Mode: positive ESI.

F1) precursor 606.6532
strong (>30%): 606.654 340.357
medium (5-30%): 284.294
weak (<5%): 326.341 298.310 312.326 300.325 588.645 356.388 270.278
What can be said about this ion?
Tentative composition C41H84NO+. Confidence 0.67. Retention 69.3 min.
Candidates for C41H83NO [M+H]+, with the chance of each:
- CCCCCCCCCCCCCCCCCCCCCC(=O)NCCCCCCCCCCCCCCCCCCC (in silico) (0.07)
- CCCCCCCCCCCCCCCCCCCCCCCNC(=O)CCCCCCCCCCCCCCCCC (in silico) (0.05)
- something else (0.88)

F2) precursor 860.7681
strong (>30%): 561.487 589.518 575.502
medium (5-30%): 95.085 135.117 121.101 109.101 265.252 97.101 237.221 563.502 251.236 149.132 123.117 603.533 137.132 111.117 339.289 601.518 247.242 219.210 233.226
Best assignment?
[M+NH4]+ of TG 51:3, C54H98O6 (rule-based lipid annotation). Sum composition; the individual chains are not resolved. Retention 70.5 min.

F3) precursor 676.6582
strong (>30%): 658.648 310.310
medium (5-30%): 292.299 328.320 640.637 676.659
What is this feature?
Fragments: 658.648 C44H84NO2+, 328.320 C20H42NO2+, 310.310 C20H40NO+, 292.299 C20H38N+. C44H86NO3+; most likely C44H85NO3 as [M+H]+. No structure assigned. Class: Sphingolipids. Confidence 0.98. Retention 65.5 min.

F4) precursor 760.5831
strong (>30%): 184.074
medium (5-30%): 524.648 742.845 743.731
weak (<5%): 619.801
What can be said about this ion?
[M+H]+ of PC 34:1, C42H82NO8P (rule-based lipid annotation). Retention 65.8 min.

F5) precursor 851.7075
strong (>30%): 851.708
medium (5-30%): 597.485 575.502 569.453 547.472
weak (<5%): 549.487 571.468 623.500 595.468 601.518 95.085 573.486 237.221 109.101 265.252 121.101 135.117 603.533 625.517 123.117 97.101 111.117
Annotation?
C53H96NaO6+; most likely C53H96O6 as [M+Na]+. No structure assigned. Class: Glycerolipids. Confidence 0.97. Retention 70.1 min.

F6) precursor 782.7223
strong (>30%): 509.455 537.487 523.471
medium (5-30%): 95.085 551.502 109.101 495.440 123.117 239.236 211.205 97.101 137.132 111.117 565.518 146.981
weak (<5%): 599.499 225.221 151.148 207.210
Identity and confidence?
Level 3: TG 45:0 | C48H92O6 | [M+NH4]+. Only the total of carbons and double bonds is known. Retention 70.1 min.

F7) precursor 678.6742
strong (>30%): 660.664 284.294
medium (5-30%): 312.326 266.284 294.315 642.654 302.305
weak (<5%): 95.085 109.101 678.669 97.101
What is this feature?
C44H88NO3+; most likely C44H87NO3 as [M+H]+. No structure assigned. Class: Sphingolipids. Confidence 0.99. Retention 66.5 min.

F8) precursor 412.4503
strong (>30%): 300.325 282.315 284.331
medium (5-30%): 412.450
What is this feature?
C27H58NO+; most likely C27H58NO as [M]+. No structure assigned. Class: Organonitrogen compounds. Confidence 0.92. Retention 67.4 min.

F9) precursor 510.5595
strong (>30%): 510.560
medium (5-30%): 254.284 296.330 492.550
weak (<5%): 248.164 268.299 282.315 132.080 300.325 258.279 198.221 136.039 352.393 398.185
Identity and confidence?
Fragment formulas: 296.330 C20H42N+, 254.284 C17H36N+. C34H72NO+; most likely C34H71NO as [M+H]+. No structure assigned. Class: Organonitrogen compounds. Confidence 0.95. Retention 64.9 min.

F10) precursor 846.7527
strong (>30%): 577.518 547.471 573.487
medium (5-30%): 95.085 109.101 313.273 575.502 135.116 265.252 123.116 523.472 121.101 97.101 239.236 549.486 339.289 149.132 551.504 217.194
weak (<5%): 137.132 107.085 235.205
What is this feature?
[M+NH4]+ of TG 50:3, C53H96O6 (rule-based lipid annotation). Sum composition; the individual chains are not resolved. Retention 70.5 min.

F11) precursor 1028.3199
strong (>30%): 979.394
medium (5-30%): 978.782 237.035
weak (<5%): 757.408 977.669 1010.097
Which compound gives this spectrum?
No confident match or formula. Retention 65.2 min.

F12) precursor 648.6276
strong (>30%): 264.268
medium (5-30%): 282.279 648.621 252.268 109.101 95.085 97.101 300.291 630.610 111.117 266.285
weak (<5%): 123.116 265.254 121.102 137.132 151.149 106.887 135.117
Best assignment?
Assigned ions: 282.279 C18H36NO+, 264.268 C18H34N+, 252.268 C17H34N+. Head-group and chain ions give ceramide: Cer 18:1;O2/24:1, C42H81NO3, [M+H]+. Double-bond positions are not determined. Retention 64.3 min.

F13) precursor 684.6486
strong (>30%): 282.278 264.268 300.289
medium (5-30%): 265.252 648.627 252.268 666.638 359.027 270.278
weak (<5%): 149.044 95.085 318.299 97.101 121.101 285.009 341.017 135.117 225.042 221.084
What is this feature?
Fragments: 300.289 C18H38NO2+, 282.278 C18H36NO+, 265.252 C18H33O+, 264.268 C18H34N+. Composition C42H86NO5+; not identified further. Confidence 1.00. Retention 64.5 min.

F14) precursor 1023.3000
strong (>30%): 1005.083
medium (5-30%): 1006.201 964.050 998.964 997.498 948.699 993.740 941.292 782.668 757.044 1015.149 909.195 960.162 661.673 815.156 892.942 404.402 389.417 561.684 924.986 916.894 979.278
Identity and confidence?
Not annotated. Retention 67.8 min.

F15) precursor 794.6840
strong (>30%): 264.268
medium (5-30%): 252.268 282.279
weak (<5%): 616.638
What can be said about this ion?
C48H92NO7+; most likely C48H93NO8 as [M+H-H2O]+. No structure assigned. Class: Sphingolipids. Confidence 0.99. Retention 64.2 min.

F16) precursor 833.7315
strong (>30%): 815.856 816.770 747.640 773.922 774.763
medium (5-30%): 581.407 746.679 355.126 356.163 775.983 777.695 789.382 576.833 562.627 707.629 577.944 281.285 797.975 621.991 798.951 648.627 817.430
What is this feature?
Not annotated. Retention 69.2 min.

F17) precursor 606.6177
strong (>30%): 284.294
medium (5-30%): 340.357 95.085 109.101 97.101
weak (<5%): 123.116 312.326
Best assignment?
Fragments: 340.357 C22H46NO+, 284.294 C18H38NO+, 95.085 C7H11+. C40H80NO2+; most likely C40H79NO2 as [M+H]+. No structure assigned. Confidence 0.71. Retention 66.6 min.
Candidates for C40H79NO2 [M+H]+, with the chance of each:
- N-octadecanoyldocosanamide, CCCCCCCCCCCCCCCCCCCCCC(=O)NC(=O)CCCCCCCCCCCCCCCCC (0.14)
- N-[(E,2S,3R)-3-hydroxyoctadec-4-en-2-yl]docosanamide, CCCCCCCCCCCCCC=CC(O)C(C)NC(=O)CCCCCCCCCCCCCCCCCCCCC (0.06)
- CCCCCCCCCCCCCC=CCC(CO)NC(=O)CCCCCCCCCCCCCCCCCCCCC (in silico) (0.03)
- something else (0.77)

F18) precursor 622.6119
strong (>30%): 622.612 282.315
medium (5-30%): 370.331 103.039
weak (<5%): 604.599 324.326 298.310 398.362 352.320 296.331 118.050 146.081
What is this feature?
Peaks explained: 604.599 C40H78NO2+, 370.331 C22H44NO3+, 282.315 C19H40N+, 103.039 C4H7O3+. Formula only (level 4): C40H79NO3, [M+H]+. Retention 69.3 min.

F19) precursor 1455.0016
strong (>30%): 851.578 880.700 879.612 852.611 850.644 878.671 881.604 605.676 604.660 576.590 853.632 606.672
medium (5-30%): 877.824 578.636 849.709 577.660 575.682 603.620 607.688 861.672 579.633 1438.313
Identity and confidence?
Unassigned. Retention 67.2 min.

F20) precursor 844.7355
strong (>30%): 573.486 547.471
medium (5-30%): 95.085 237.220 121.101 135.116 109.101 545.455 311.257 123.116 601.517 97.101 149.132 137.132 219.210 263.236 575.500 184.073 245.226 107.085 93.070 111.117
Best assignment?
Assigned ions: 573.486 C37H65O4+, 547.471 C35H63O4+, 237.220 C16H29O+, 135.116 C10H15+, 121.101 C9H13+, 95.085 C7H11+. triacylglycerol; TG 50:4; C53H94O6; [M+NH4]+. Only the total of carbons and double bonds is known. Retention 69.3 min.

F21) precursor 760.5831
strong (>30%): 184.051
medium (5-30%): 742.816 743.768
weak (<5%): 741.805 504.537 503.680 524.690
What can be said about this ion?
Composition C42H83NO8P+; not identified further. Class: Glycerophospholipids. Confidence 0.91. Retention 68.3 min.

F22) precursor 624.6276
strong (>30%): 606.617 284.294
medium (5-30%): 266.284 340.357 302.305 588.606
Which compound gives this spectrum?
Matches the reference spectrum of Cer 40:0;O2: C40H81NO3, ion [M+H]+. Only the total of carbons and double bonds is known. (ceramide). Retention 65.0 min.

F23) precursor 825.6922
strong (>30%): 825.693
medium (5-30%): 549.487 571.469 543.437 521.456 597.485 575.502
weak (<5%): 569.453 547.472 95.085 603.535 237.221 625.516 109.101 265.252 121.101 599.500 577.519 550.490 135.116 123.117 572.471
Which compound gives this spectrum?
Fragment formulas: 597.485 C37H66NaO4+, 569.453 C35H62NaO4+. C51H94NaO6+; most likely C51H94O6 as [M+Na]+. No structure assigned. Class: Glycerolipids. Confidence 0.99. Retention 70.0 min.

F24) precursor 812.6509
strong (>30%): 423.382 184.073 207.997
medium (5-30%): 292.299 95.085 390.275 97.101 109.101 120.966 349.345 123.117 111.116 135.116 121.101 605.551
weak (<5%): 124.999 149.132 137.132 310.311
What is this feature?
Fragments: 423.382 C27H51O3+, 292.299 C20H38N+, 184.073 C5H15NO4P+, 95.085 C7H11+. Composition C47H91NO7P+; not identified further. Class: Glycerophospholipids. Confidence 0.97. Retention 65.3 min.

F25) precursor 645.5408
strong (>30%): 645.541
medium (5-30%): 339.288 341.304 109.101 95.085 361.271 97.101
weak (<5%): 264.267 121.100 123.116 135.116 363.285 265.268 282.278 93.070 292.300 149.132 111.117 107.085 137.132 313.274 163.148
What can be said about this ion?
C39H74NaO5+; most likely C39H74O5 as [M+Na]+. No structure assigned. Class: Glycerolipids. Confidence 0.94. Retention 64.2 min.

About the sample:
Organism: Homo sapiens
Instrument: LTQ Orbitrap Velos
Study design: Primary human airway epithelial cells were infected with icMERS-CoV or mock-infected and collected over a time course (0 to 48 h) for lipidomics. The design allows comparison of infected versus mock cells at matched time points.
Material: primary human airway epithelial cells
Treatment: mock infection
Method: lipidomics, positive mode, LTQ Orbitrap Velos, HSS T3 column
Time: 36 h
Extract: MPLEx chloroform/methanol, organic phase
Project: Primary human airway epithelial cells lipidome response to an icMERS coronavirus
